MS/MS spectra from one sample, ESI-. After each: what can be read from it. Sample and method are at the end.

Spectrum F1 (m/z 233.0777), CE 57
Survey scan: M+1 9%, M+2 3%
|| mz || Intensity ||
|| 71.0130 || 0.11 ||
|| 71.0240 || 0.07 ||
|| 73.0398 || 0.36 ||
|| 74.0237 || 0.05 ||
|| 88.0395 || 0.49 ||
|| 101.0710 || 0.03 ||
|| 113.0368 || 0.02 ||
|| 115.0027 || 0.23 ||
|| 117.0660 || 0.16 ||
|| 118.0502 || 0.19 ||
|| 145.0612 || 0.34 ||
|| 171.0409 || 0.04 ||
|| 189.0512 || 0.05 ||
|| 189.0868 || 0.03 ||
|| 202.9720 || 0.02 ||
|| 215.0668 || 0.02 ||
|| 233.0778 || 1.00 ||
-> The ion is C8H13N2O6-. It comes off at 173 s.
Peak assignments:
- 71.0130 = C3H3O2-
- 71.0240 = C2H3N2O-
- 73.0398 = C2H5N2O-
- 74.0237 = C2H4NO2-
- 88.0395 = C3H6NO2-
- 101.0710 = C4H9N2O-
- 115.0027 = C4H3O4-
- 117.0660 = C4H9N2O2-
- 118.0502 = C4H8NO3-
- 145.0612 = C5H9N2O3- loss of C3H4O3
- 171.0409 = C6H7N2O4- loss of C2H6O2
- 189.0512 = C6H9N2O5- loss of C2H4O
- 189.0868 = C7H13N2O4- loss of CO2
- 215.0668 = C8H11N2O5- loss of H2O
- 233.0778 = C8H13N2O6- precursor

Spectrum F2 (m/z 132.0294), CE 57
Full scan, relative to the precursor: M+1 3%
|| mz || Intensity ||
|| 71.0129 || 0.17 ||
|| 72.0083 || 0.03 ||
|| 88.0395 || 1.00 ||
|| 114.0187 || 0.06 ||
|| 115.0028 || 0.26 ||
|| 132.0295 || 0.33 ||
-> The ion is C4H6NO4-. It comes off at 173 s.
Peak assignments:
- 71.0129 = C3H3O2- loss of CH3NO2
- 88.0395 = C3H6NO2- loss of CO2
- 114.0187 = C4H4NO3- loss of H2O
- 115.0028 = C4H3O4- loss of NH3
- 132.0295 = C4H6NO4- precursor

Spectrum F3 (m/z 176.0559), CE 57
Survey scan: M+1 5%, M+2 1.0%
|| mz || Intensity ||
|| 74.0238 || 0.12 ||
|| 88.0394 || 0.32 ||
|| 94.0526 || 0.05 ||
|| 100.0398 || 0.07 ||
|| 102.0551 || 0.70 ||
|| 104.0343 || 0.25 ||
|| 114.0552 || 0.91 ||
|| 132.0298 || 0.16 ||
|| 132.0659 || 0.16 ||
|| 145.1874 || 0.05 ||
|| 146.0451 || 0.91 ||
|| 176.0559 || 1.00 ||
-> Likely formula C6H11NO5 ([M-H]-, ion C6H10NO5-). It comes off at 174 s.
Peak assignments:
- 74.0238 = C2H4NO2-
- 88.0394 = C3H6NO2- loss of C3H4O3
- 100.0398 = C4H6NO2- loss of C2H4O3
- 102.0551 = C4H8NO2- loss of C2H2O3
- 104.0343 = C3H6NO3- loss of C3H4O2
- 114.0552 = C5H8NO2- loss of CH2O3
- 132.0298 = C4H6NO4- loss of C2H4O
- 132.0659 = C5H10NO3- loss of CO2
- 146.0451 = C5H8NO4- loss of CH2O
- 176.0559 = C6H10NO5- precursor
Candidates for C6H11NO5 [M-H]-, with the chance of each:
- 3-hydroxy-2-[[(2S)-2-hydroxypropanoyl]amino]propanoic acid, CC(O)C(=O)NC(CO)C(=O)O (in silico), p=15%
- CC(NC(CO)C(=O)O)C(=O)O (in silico), p=4%
- 2-(carboxymethylamino)-3-hydroxybutanoic acid, CC(O)C(NCC(=O)O)C(=O)O, p=4%
- none of these, p=77%

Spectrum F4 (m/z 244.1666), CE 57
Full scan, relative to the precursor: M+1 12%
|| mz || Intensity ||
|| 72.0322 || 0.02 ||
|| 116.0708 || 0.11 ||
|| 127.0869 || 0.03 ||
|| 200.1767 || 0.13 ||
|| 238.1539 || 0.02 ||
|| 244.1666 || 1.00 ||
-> The ion is C11H22N3O3-. Class: Carboxylic acids and derivatives. It comes off at 174 s.
Peak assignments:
- 116.0708 = C5H10NO2-
- 127.0869 = C6H11N2O-
- 200.1767 = C10H22N3O- loss of CO2
- 244.1666 = C11H22N3O3- precursor

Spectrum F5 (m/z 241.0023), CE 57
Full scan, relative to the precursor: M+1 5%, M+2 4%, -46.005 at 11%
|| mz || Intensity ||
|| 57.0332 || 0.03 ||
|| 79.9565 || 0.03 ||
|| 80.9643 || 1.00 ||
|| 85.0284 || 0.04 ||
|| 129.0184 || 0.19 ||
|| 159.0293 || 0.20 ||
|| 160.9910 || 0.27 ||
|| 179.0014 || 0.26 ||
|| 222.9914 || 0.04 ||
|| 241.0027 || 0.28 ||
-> The ion is C6H9O8S-. It comes off at 174 s.
Peak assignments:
- 80.9643 = HO3S-
- 129.0184 = C5H5O4-
- 159.0293 = C6H7O5- loss of H2O3S
- 160.9910 = C5H5O4S- loss of CH4O4
- 179.0014 = C5H7O5S- loss of CH2O3
- 241.0027 = C6H9O8S- precursor

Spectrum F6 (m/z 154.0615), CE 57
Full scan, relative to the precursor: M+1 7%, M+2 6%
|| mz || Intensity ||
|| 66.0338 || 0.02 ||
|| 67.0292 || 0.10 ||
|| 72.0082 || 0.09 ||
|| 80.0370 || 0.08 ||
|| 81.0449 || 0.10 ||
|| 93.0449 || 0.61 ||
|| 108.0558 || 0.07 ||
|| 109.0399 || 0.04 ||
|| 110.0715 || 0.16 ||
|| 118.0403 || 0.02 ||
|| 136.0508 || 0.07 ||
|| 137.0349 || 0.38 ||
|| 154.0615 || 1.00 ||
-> [M-H]-, C6H9N3O2, NC(Cc1cnc[nH]1)C(=O)O, histidine [level 2] Stereochemistry is not determined. Class: Organic acids and derivatives > Carboxylic acids and derivatives. It comes off at 176 s.
Peak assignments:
- 66.0338 = C4H4N- loss of C2H4N2O2
- 67.0292 = C3H3N2- loss of C3H5NO2
- 72.0082 = C2H2NO2- loss of C4H6N2
- 81.0449 = C4H5N2- (*Cc1cnc[nH]1)
- 93.0449 = C5H5N2- loss of CH3NO2
- 108.0558 = C5H6N3- loss of CH2O2
- 109.0399 = C5H5N2O- loss of CH3NO
- 110.0715 = C5H8N3- loss of CO2
- 118.0403 = C6H4N3- loss of 2 H2O
- 136.0508 = C6H6N3O- loss of H2O
- 137.0349 = C6H5N2O2- loss of NH3
- 154.0615 = C6H8N3O2- precursor

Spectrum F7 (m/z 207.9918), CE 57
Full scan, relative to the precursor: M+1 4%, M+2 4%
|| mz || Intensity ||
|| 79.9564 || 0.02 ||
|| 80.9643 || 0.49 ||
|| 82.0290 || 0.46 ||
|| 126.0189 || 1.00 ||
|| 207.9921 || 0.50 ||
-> The ion is C5H6NO6S-. It comes off at 176 s.
Peak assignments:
- 80.9643 = HO3S-
- 82.0290 = C4H4NO-
- 126.0189 = C5H4NO3- loss of H2O3S
- 207.9921 = C5H6NO6S- precursor

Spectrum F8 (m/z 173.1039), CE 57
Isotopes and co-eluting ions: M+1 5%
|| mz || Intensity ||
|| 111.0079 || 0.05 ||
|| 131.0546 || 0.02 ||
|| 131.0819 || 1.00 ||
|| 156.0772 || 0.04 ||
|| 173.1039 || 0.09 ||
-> The ion is C6H13N4O2-. Class: Carboxylic acids and derivatives. It comes off at 176 s.
Peak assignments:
- 131.0819 = C5H11N2O2- loss of CH2N2
- 173.1039 = C6H13N4O2- precursor

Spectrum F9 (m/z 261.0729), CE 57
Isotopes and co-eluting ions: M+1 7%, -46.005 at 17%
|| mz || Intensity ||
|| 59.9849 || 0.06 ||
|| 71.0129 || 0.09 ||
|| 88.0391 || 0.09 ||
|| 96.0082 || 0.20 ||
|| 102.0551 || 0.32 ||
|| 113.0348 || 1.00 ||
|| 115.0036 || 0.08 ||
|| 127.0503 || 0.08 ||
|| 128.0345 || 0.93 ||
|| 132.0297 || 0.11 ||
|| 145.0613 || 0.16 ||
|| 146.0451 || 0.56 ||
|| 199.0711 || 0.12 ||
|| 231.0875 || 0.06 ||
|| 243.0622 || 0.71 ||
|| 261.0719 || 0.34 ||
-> [M-H]-, C9H14N2O7, NC(CC(=O)O)C(=O)NC(CCC(=O)O)C(=O)O, Asp-Glu [level 2] Regioisomers cannot be ruled out by MS2. It comes off at 177 s.
Peak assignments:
- 96.0082 = C4H2NO2-
- 102.0551 = C4H8NO2-
- 113.0348 = C4H5N2O2-
- 128.0345 = C5H6NO3-
- 146.0451 = C5H8NO4- (*NC(CCC(=O)O)C(=O)O)
- 199.0711 = C8H11N2O4- loss of CH2O3
- 243.0622 = C9H11N2O6- loss of H2O
- 261.0719 = C9H13N2O7- precursor

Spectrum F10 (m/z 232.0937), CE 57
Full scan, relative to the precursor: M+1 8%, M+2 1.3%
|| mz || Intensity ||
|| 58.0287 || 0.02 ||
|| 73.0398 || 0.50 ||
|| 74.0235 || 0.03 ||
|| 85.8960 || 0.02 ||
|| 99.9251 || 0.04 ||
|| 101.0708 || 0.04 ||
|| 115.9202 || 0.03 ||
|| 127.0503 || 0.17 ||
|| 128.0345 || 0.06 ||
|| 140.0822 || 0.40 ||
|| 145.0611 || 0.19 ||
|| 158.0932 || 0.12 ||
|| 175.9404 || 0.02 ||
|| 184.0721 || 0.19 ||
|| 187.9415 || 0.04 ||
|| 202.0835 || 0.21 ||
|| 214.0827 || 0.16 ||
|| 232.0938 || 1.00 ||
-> The ion is C8H14N3O5-. Class: Carboxylic acids and derivatives. It comes off at 177 s.
Peak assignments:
- 58.0287 = C2H4NO-
- 73.0398 = C2H5N2O-
- 74.0235 = C2H4NO2-
- 101.0708 = C4H9N2O-
- 127.0503 = C5H7N2O2-
- 128.0345 = C5H6NO3-
- 140.0822 = C6H10N3O- loss of C2H4O4
- 145.0611 = C5H9N2O3- loss of C3H5NO2
- 158.0932 = C6H12N3O2- loss of C2H2O3
- 184.0721 = C7H10N3O3- loss of CH4O2
- 202.0835 = C7H12N3O4- loss of CH2O
- 214.0827 = C8H12N3O4- loss of H2O
- 232.0938 = C8H14N3O5- precursor

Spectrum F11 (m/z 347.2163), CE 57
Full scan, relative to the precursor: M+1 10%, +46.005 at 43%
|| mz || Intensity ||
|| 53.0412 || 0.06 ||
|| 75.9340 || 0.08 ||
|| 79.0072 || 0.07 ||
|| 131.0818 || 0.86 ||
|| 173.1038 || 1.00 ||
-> The ion is C12H27N8O4-. Class: Carboxylic acids and derivatives. Another ion of the same compound would help confirm this. It comes off at 178 s.
Peak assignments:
- 131.0818 = C5H11N2O2-
- 173.1038 = C6H13N4O2-

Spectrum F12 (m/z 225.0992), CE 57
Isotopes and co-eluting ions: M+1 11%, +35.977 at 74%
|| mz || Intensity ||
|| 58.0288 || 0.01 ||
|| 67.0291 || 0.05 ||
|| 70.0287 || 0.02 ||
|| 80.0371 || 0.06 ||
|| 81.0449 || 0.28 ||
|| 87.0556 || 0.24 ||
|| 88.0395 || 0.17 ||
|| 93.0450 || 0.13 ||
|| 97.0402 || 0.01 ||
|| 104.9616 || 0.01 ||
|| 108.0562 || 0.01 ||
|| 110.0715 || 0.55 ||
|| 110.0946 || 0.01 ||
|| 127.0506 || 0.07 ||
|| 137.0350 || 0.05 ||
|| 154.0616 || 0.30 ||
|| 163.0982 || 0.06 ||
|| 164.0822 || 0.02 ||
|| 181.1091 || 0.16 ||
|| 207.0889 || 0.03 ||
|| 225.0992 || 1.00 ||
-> Likely formula C9H14N4O3 ([M-H]-, ion C9H13N4O3-). Class: Carboxylic acids and derivatives. It comes off at 178 s.
Peak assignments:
- 67.0291 = C3H3N2-
- 81.0449 = C4H5N2-
- 87.0556 = C3H7N2O-
- 88.0395 = C3H6NO2-
- 93.0450 = C5H5N2-
- 110.0715 = C5H8N3-
- 127.0506 = C5H7N2O2- loss of C4H6N2O
- 137.0350 = C6H5N2O2- loss of C3H8N2O
- 154.0616 = C6H8N3O2- loss of C3H5NO
- 163.0982 = C8H11N4- loss of CH2O3
- 181.1091 = C8H13N4O- loss of CO2
- 207.0889 = C9H11N4O2- loss of H2O
- 225.0992 = C9H13N4O3- precursor
Candidates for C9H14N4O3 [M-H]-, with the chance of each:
- Alanylhistidine, CC(N)C(=O)NC(Cc1cnc[nH]1)C(=O)O, p=42%
- Carnosine, NCCC(=O)NC(Cc1cnc[nH]1)C(=O)O, p=34%
- none of these, p=24%

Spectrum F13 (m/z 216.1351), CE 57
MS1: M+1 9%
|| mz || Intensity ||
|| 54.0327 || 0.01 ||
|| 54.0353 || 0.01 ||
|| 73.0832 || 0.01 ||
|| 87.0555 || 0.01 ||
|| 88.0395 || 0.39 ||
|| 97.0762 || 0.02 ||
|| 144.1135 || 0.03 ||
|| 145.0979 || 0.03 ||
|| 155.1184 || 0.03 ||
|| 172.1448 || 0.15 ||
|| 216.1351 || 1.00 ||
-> The ion is C9H18N3O3-. Class: Carboxylic acids and derivatives. Possibly formed in the source. It comes off at 178 s.
Peak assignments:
- 88.0395 = C3H6NO2-
- 97.0762 = C5H9N2-
- 144.1135 = C6H14N3O- loss of C3H4O2
- 145.0979 = C6H13N2O2- loss of C3H5NO
- 155.1184 = C8H15N2O- loss of CH3NO2
- 172.1448 = C8H18N3O- loss of CO2
- 216.1351 = C9H18N3O3- precursor

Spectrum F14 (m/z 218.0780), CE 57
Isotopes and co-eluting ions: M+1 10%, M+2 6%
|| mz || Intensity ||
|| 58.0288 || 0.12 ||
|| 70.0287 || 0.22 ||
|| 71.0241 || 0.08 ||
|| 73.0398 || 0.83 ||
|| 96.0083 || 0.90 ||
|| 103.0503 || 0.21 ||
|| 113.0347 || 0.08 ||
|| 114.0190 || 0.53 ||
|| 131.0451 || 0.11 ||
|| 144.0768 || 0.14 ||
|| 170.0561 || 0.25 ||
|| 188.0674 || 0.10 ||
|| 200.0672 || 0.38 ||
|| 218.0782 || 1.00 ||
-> The ion is C7H12N3O5-. Class: Carboxylic acids and derivatives. It comes off at 178 s.
Peak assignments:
- 58.0288 = C2H4NO-
- 70.0287 = C3H4NO-
- 71.0241 = C2H3N2O-
- 73.0398 = C2H5N2O-
- 96.0083 = C4H2NO2-
- 103.0503 = C3H7N2O2-
- 113.0347 = C4H5N2O2-
- 114.0190 = C4H4NO3-
- 131.0451 = C4H7N2O3- loss of C3H5NO2
- 144.0768 = C5H10N3O2- loss of C2H2O3
- 170.0561 = C6H8N3O3- loss of CH4O2
- 188.0674 = C6H10N3O4- loss of CH2O
- 200.0672 = C7H10N3O4- loss of H2O
- 218.0782 = C7H12N3O5- precursor

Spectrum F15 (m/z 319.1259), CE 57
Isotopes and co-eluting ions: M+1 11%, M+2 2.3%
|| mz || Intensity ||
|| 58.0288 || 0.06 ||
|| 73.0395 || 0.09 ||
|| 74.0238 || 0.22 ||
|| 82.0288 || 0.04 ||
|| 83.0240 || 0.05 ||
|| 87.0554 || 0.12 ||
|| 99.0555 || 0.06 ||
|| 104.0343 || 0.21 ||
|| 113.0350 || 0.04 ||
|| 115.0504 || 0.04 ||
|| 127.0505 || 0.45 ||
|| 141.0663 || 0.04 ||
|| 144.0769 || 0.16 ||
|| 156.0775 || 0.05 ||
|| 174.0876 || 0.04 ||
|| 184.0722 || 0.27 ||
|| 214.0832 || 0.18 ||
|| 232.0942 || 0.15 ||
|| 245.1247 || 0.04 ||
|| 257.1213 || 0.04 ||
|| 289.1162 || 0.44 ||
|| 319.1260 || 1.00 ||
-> Likely formula C11H20N4O7 ([M-H]-, ion C11H19N4O7-). Class: Polypeptides. It comes off at 179 s.
Peak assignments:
- 58.0288 = C2H4NO-
- 73.0395 = C2H5N2O-
- 74.0238 = C2H4NO2-
- 82.0288 = C4H4NO-
- 83.0240 = C3H3N2O-
- 87.0554 = C3H7N2O-
- 99.0555 = C4H7N2O-
- 104.0343 = C3H6NO3-
- 113.0350 = C4H5N2O2-
- 115.0504 = C4H7N2O2-
- 127.0505 = C5H7N2O2-
- 141.0663 = C6H9N2O2-
- 144.0769 = C5H10N3O2-
- 156.0775 = C6H10N3O2-
- 174.0876 = C6H12N3O3-
- 184.0722 = C7H10N3O3-
- 245.1247 = C9H17N4O4- loss of C2H2O3
- 319.1260 = C11H19N4O7- precursor
Candidates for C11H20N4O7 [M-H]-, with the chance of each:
- Ser-Gln-Ser, NC(=O)CCC(NC(=O)C(N)CO)C(=O)NC(CO)C(=O)O, p=10%
- none of these, p=90%

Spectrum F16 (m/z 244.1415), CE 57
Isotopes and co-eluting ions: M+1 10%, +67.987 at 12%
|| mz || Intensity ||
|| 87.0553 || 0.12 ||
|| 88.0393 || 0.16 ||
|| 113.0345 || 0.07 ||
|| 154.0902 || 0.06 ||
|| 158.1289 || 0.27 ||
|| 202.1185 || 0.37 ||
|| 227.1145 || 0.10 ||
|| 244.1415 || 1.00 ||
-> Likely formula C9H19N5O3 ([M-H]-, ion C9H18N5O3-). Class: Carboxylic acids and derivatives. It comes off at 179 s.
Peak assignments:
- 87.0553 = C3H7N2O-
- 88.0393 = C3H6NO2-
- 113.0345 = C4H5N2O2-
- 158.1289 = C7H16N3O- loss of C2H2N2O2
- 202.1185 = C8H16N3O3- loss of CH2N2
- 227.1145 = C9H15N4O3- loss of NH3
- 244.1415 = C9H18N5O3- precursor
Candidates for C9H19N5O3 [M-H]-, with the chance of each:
- Arginylalanine, CC(NC(=O)C(N)CCCNC(=N)N)C(=O)O, p=24%
- alanylarginine, CC(N)C(=O)NC(CCCN=C(N)N)C(=O)O, p=10%
- none of these, p=66%

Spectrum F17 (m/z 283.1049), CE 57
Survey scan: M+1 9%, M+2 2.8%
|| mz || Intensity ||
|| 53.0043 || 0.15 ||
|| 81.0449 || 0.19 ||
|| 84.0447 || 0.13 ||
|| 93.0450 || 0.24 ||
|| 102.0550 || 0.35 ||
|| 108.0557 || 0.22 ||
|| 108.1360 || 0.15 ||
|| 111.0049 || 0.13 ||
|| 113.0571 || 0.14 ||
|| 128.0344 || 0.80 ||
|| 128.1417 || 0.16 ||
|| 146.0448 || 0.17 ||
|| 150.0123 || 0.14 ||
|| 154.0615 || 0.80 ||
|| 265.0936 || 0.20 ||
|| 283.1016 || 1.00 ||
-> The ion is C11H15N4O5-. Class: Carboxylic acids and derivatives. It comes off at 179 s.
Peak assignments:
- 53.0043 = C3HO-
- 81.0449 = C4H5N2-
- 84.0447 = C4H6NO-
- 93.0450 = C5H5N2-
- 102.0550 = C4H8NO2-
- 108.0557 = C5H6N3-
- 128.0344 = C5H6NO3-
- 146.0448 = C5H8NO4-
- 154.0615 = C6H8N3O2-
- 265.0936 = C11H13N4O4- loss of H2O
- 283.1016 = C11H15N4O5- precursor

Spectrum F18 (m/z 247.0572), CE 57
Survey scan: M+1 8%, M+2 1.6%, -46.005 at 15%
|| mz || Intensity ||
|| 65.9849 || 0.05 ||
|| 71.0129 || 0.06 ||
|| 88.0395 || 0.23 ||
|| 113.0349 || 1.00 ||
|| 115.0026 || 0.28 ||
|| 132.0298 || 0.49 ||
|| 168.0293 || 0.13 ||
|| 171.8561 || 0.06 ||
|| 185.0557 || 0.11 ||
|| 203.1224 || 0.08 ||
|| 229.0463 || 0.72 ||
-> The ion is C8H11N2O7-. Class: Carboxylic acids and derivatives. It comes off at 179 s.
Peak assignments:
- 71.0129 = C3H3O2-
- 88.0395 = C3H6NO2-
- 113.0349 = C4H5N2O2-
- 115.0026 = C4H3O4-
- 132.0298 = C4H6NO4-
- 168.0293 = C7H6NO4- loss of CH5NO3
- 185.0557 = C7H9N2O4- loss of CH2O3
- 229.0463 = C8H9N2O6- loss of H2O

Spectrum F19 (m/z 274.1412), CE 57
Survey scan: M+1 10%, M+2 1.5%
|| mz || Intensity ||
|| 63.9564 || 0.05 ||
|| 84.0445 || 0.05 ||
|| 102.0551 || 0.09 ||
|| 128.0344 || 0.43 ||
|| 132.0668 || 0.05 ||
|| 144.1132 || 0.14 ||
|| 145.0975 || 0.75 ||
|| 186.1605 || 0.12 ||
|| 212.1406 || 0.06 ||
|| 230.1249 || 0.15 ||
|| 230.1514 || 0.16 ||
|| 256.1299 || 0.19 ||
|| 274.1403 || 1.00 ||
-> The ion is C11H20N3O5-. It comes off at 181 s.
Peak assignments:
- 84.0445 = C4H6NO-
- 102.0551 = C4H8NO2-
- 128.0344 = C5H6NO3-
- 132.0668 = C5H10NO3-
- 144.1132 = C6H14N3O-
- 145.0975 = C6H13N2O2-
- 186.1605 = C9H20N3O- loss of C2O4
- 212.1406 = C10H18N3O2- loss of CH2O3
- 230.1514 = C10H20N3O3- loss of CO2
- 256.1299 = C11H18N3O4- loss of H2O
- 274.1403 = C11H20N3O5- precursor

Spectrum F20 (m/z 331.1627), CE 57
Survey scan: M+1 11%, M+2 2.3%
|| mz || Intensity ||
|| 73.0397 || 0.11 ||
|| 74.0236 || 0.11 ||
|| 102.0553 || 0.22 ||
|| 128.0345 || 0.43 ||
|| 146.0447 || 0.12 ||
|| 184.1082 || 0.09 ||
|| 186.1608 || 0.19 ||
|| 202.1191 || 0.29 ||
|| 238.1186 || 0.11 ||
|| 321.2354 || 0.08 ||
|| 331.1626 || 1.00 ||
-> Likely formula C13H24N4O6 ([M-H]-, ion C13H23N4O6-). It comes off at 181 s.
Peak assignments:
- 73.0397 = C2H5N2O-
- 74.0236 = C2H4NO2-
- 102.0553 = C4H8NO2-
- 128.0345 = C5H6NO3-
- 146.0447 = C5H8NO4-
- 184.1082 = C8H14N3O2-
- 186.1608 = C9H20N3O-
- 202.1191 = C8H16N3O3-
- 238.1186 = C11H16N3O3- loss of C2H7NO3
- 331.1626 = C13H23N4O6- precursor
Candidates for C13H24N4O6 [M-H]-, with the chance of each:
- Gly-Lys-Glu, NCCCCC(NC(=O)CN)C(=O)NC(CCC(=O)O)C(=O)O, p=49%
- none of these, p=51%

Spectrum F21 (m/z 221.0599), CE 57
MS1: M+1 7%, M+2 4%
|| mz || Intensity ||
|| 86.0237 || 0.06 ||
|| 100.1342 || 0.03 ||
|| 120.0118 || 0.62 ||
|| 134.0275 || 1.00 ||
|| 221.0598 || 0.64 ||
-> [M-H]- of C7H14N2O4S: Cystathionine, NC(CCSCC(N)C(=O)O)C(=O)O. It comes off at 182 s.
Peak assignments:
- 86.0237 = C3H4NO2-
- 120.0118 = C3H6NO2S-
- 134.0275 = C4H8NO2S- loss of C3H5NO2
- 221.0598 = C7H13N2O4S- precursor
Candidates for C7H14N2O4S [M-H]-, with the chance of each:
- Cystathionine, NC(CCSCC(N)C(=O)O)C(=O)O, p=96%
- none of these, p=4%

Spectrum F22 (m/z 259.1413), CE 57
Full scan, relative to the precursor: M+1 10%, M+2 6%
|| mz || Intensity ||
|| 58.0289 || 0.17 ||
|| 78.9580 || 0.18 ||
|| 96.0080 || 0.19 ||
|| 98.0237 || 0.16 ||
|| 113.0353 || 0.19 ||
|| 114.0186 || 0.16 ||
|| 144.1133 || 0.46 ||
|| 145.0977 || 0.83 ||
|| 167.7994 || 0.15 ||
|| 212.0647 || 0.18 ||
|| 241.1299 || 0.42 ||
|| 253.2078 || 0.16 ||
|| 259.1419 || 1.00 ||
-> Likely formula C10H20N4O4 ([M-H]-, ion C10H19N4O4-). Class: Carboxylic acids and derivatives. It comes off at 182 s.
Peak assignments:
- 58.0289 = C2H4NO-
- 96.0080 = C4H2NO2-
- 98.0237 = C4H4NO2-
- 113.0353 = C4H5N2O2-
- 114.0186 = C4H4NO3-
- 144.1133 = C6H14N3O-
- 145.0977 = C6H13N2O2-
- 241.1299 = C10H17N4O3- loss of H2O
- 259.1419 = C10H19N4O4- precursor
Candidates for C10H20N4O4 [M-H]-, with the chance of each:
- Lys-Asn, NCCCCC(N)C(=O)NC(CC(N)=O)C(=O)O, p=28%
- Asparaginyl-Lysine, NCCCCC(NC(=O)C(N)CC(N)=O)C(=O)O, p=15%
- none of these, p=57%

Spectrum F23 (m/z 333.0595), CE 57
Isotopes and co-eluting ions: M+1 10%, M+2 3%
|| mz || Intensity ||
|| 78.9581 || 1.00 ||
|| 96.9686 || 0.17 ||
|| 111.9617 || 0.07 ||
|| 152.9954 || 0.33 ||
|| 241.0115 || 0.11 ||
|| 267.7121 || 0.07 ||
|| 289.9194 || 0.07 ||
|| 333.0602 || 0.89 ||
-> Likely formula C9H19O11P ([M-H]-, ion C9H18O11P-). It comes off at 183 s.
Peak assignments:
- 78.9581 = O3P-
- 96.9686 = H2O4P-
- 152.9954 = C3H6O5P-
- 241.0115 = C6H10O8P- loss of C3H8O3
- 333.0602 = C9H18O11P- precursor
Candidates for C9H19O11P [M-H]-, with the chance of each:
- Glycerylphosphoinositol, O=P(O)(OCC(O)CO)OC1C(O)C(O)C(O)C(O)C1O, p=49%
- O=P(O)(OCC(O)CO)OC1OC(CO)C(O)C(O)C1O, p=7%
- O=P(O)(OC(CO)CO)OC1C(O)C(O)C(O)C(O)C1O (in silico), p=3%
- none of these, p=41%

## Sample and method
Acquired on: Thermo Q Exactive HF hybrid Orbitrap
Preparation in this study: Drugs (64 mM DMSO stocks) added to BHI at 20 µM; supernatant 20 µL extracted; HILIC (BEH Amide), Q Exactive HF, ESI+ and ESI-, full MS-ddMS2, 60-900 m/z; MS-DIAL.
Treatment: Piroxicam
Run type: medium control
Material: bacterial growth medium
Medium: Brain Heart Infusion
Dose: 20 µM
Data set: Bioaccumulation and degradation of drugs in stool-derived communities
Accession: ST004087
